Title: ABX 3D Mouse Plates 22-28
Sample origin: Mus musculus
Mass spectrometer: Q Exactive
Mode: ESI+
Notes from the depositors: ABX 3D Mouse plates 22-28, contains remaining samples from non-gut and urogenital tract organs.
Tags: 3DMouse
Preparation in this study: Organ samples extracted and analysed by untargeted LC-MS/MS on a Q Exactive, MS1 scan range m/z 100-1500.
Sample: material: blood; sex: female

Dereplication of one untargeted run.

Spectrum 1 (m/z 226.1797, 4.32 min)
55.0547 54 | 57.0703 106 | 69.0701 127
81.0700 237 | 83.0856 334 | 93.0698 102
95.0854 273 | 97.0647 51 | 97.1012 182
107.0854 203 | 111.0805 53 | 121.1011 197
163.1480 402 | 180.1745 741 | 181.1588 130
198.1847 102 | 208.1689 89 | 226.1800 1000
Ion formula C13H24NO2+; adduct and structure open.
Candidates, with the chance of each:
- 13-amino-13-oxotridecanoic acid, NC(=O)CCCCCCCCCCCC(=O)O as [M+H-H2O]+ (in silico) (9%)
- azacyclotetradecane-2,14-dione, O=C1CCCCCCCCCCCC(=O)N1 as [M+H]+ (3%)
- 12-(methylamino)-12-oxododecanoic acid, CNC(=O)CCCCCCCCCCC(=O)O as [M+H-H2O]+ (3%)
- none of these (85%)
Annotated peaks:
- 226.1800 = precursor
- 208.1689 = C13H22NO+ loss of H2O
- 198.1847 = C12H24NO+ loss of CO
- 181.1588 = C12H21O+ loss of CH3NO
- 180.1745 = C12H22N+ loss of CH2O2
- 163.1480 = C12H19+ loss of CH5NO2
- 121.1011 = C9H13+
- 111.0805 = C7H11O+
- 107.0854 = C8H11+
- 97.1012 = C7H13+
- 97.0647 = C6H9O+
- 95.0854 = C7H11+
- 93.0698 = C7H9+
- 83.0856 = C6H11+
- 81.0700 = C6H9+
- 69.0701 = C5H9+
- 57.0703 = C4H9+
- 55.0547 = C4H7+

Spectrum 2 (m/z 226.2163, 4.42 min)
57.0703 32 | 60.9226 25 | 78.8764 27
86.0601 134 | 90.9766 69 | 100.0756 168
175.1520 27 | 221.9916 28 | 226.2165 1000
Ion formula C14H28NO+; adduct and structure open.
Annotated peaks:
- 226.2165 = precursor
- 100.0756 = C5H10NO+
- 86.0601 = C4H8NO+
- 57.0703 = C4H9+

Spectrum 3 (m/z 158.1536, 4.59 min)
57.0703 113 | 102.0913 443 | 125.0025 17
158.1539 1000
C9H20NO+; most likely C9H19NO as [M+H]+. No structure assigned.
Annotated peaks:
- 158.1539 = precursor
- 102.0913 = C5H12NO+ loss of C4H8
- 57.0703 = C4H9+

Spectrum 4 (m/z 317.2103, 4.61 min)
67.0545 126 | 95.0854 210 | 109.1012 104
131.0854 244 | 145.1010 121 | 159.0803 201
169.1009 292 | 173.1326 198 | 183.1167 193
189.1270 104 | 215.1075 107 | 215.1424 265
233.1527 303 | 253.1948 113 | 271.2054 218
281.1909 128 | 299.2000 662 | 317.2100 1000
Ion formula C20H29O3+; adduct and structure open.
Annotated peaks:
- 317.2100 = precursor
- 299.2000 = C20H27O2+ loss of H2O
- 271.2054 = C19H27O+ loss of CH2O2
- 253.1948 = C19H25+ loss of CH2O2 + H2O
- 233.1527 = C15H21O2+ loss of C5H8O
- 215.1424 = C15H19O+
- 189.1270 = C13H17O+
- 183.1167 = C14H15+
- 173.1326 = C13H17+
- 169.1009 = C13H13+
- 159.0803 = C11H11O+
- 145.1010 = C11H13+
- 131.0854 = C10H11+
- 109.1012 = C8H13+
- 95.0854 = C7H11+
- 67.0545 = C5H7+

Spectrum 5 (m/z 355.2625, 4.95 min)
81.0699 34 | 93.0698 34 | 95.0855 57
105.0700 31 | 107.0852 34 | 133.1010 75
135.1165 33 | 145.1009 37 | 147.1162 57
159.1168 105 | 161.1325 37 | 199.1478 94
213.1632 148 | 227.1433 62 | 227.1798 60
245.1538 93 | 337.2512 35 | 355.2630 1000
Ion formula C24H35O2+; adduct and structure open. Likely class: Steroids and steroid derivatives.
Annotated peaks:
- 355.2630 = precursor
- 337.2512 = C24H33O+ loss of H2O
- 245.1538 = C16H21O2+
- 227.1798 = C17H23+
- 227.1433 = C16H19O+
- 213.1632 = C16H21+
- 199.1478 = C15H19+
- 161.1325 = C12H17+
- 159.1168 = C12H15+
- 147.1162 = C11H15+
- 145.1009 = C11H13+
- 135.1165 = C10H15+
- 133.1010 = C10H13+
- 107.0852 = C8H11+
- 105.0700 = C8H9+
- 95.0855 = C7H11+
- 93.0698 = C7H9+
- 81.0699 = C6H9+
